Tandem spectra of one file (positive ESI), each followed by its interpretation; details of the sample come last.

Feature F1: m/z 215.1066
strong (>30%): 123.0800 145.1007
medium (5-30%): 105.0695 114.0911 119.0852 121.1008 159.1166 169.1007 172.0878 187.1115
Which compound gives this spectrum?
Ion formula C14H15O2+; adduct and structure open. Estimated probability 1.00. tR 8.9 min.
Peak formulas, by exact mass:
m/z 105.0695 C8H9+
m/z 119.0852 C9H11+ (C5H4O2 lost)
m/z 123.0800 C8H11O+ (C6H4O lost)
m/z 145.1007 C11H13+ (C3H2O2 lost)
m/z 159.1166 C12H15+ (C2O2 lost)
m/z 169.1007 C13H13+ (CH2O2 lost)
m/z 172.0878 C12H12O+•
m/z 187.1115 C13H15O+ (CO lost)

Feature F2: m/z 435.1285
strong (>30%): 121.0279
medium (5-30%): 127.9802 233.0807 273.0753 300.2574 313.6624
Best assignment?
Ion formula C21H23O10+; adduct and structure open. Estimated probability 0.99. tR 9.0 min.
Peak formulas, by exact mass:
m/z 121.0279 C7H5O2+
m/z 233.0807 C13H13O4+
m/z 273.0753 C15H13O5+

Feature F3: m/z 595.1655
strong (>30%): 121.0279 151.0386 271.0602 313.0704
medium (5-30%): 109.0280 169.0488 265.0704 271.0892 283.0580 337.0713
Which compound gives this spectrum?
Ion formula C27H31O15+; adduct and structure open. Estimated probability 0.98. tR 8.9 min.
Peak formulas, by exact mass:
m/z 109.0280 C6H5O2+
m/z 121.0279 C7H5O2+
m/z 151.0386 C8H7O3+
m/z 169.0488 C8H9O4+
m/z 265.0704 C13H13O6+
m/z 271.0602 C15H11O5+
m/z 313.0704 C17H13O6+

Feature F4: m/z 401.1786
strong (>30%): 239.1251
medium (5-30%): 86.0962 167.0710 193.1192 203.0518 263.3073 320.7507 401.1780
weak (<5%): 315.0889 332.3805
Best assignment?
Likely formula C17H30O9 ([M+Na]+, ion C17H30NaO9+). Estimated probability 0.91. tR 8.9 min.
Peak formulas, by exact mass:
m/z 193.1192 C10H18NaO2+
m/z 203.0518 C6H12NaO6+
m/z 239.1251 C11H20NaO4+
m/z 401.1780 precursor

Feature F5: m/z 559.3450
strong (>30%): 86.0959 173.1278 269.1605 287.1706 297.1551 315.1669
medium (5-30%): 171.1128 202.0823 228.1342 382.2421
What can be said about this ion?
Likely formula C25H46N6O8 ([M+H]+, ion C25H47N6O8+). Class: Carboxylic acids and derivatives. Estimated probability 0.94. tR 9.1 min.
Peak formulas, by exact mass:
m/z 86.0959 C5H12N+
m/z 171.1128 C8H15N2O2+
m/z 173.1278 C8H17N2O2+
m/z 202.0823 C7H12N3O4+
m/z 228.1342 C10H18N3O3+
m/z 269.1605 C12H21N4O3+
m/z 287.1706 C12H23N4O4+
m/z 297.1551 C13H21N4O4+
m/z 315.1669 C15H25NO6+•
m/z 382.2421 C17H36NO8+

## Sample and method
Species: Sorghum bicolor
Acquired on: Orbitrap Fusion
Study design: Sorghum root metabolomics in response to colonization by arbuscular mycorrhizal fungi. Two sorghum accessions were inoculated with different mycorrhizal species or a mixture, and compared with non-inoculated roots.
Strain: accession PI56
Material: root
Method: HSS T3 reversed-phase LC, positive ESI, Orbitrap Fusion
Data set: Sorghum Root Metabolomics
Repository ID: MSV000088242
